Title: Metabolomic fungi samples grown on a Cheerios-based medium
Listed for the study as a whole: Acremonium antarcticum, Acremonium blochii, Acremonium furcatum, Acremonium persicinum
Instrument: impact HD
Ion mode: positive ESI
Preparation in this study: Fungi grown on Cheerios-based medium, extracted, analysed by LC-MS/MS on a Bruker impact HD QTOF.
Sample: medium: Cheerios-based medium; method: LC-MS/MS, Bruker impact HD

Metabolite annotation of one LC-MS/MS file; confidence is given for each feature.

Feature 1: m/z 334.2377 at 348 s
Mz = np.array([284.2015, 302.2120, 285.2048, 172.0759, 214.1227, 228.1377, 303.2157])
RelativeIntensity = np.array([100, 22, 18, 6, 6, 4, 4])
assignment = ["C19H26NO+ (loss of CH6O2)", "C19H28NO2+ (loss of CH4O)", "", "C11H10NO+", "", "", ""]
Identity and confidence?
Likely formula C20H31NO3 ([M+H]+, ion C20H32NO3+). Confidence 0.98.

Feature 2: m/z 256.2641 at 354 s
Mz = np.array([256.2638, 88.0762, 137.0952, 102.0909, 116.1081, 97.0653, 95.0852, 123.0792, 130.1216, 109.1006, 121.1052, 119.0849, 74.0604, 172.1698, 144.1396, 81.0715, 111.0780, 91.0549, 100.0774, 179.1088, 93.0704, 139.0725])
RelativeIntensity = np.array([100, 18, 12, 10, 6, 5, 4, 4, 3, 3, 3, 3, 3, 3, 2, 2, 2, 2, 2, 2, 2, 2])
assignment = ["C16H34NO+ precursor", "C4H10NO+", "", "C5H12NO+", "", "C6H9O+", "C7H11+", "", "", "C8H13+", "", "", "C3H8NO+", "C10H22NO+ (loss of C6H12)", "", "", "", "", "", "", "C7H9+", ""]
Annotation?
Likely formula C16H33NO ([M+H]+, ion C16H34NO+). Confidence 0.95.
Possible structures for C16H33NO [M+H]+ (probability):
Palmitamide, CCCCCCCCCCCCCCCC(N)=O, p=0.35
other, p=0.65

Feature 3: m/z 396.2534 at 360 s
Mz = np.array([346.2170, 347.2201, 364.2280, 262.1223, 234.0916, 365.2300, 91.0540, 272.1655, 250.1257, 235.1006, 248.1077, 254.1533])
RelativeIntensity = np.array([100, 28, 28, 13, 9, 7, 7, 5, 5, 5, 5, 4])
assignment = ["C24H28NO+ (loss of CH6O2)", "", "C24H30NO2+ (loss of CH4O)", "", "", "", "C7H7+", "C17H22NO2+", "", "", "", "C17H20NO+"]
Identity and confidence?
Likely formula C25H33NO3 ([M+H]+, ion C25H34NO3+). Confidence 0.95.

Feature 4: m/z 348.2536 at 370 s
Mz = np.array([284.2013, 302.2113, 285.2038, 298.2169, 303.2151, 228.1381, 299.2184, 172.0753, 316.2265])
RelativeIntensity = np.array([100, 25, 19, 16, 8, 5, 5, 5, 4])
assignment = ["C19H26NO+ (loss of C2H8O2)", "C19H28NO2+ (loss of C2H6O)", "", "C20H28NO+ (loss of CH6O2)", "", "", "", "C11H10NO+", "C20H30NO2+ (loss of CH4O)"]
Which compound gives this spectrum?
Composition C21H34NO3+; not identified further. Confidence 0.96.

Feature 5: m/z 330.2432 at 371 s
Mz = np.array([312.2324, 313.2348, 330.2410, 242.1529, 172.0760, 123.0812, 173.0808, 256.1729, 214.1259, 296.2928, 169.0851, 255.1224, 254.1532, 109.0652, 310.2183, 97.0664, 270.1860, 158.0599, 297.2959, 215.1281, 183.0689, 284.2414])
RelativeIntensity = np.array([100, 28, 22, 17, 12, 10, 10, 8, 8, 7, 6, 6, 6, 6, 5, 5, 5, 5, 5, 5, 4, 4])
assignment = ["C21H30NO+ (loss of H2O)", "", "C21H32NO2+ precursor", "", "C11H10NO+", "", "", "", "", "", "", "", "", "C7H9O+", "", "", "C18H24NO+ (loss of C3H8O)", "C10H8NO+", "", "", "", ""]
Best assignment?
Composition C21H32NO2+; not identified further. Confidence 0.99.

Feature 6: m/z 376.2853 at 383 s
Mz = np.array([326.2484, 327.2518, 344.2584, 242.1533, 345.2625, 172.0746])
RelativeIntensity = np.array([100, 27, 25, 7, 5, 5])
assignment = ["C22H32NO+ (loss of CH6O2)", "", "C22H34NO2+ (loss of CH4O)", "", "", ""]
Which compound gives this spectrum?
Likely formula C23H37NO3 ([M+H]+, ion C23H38NO3+). Confidence 0.98.
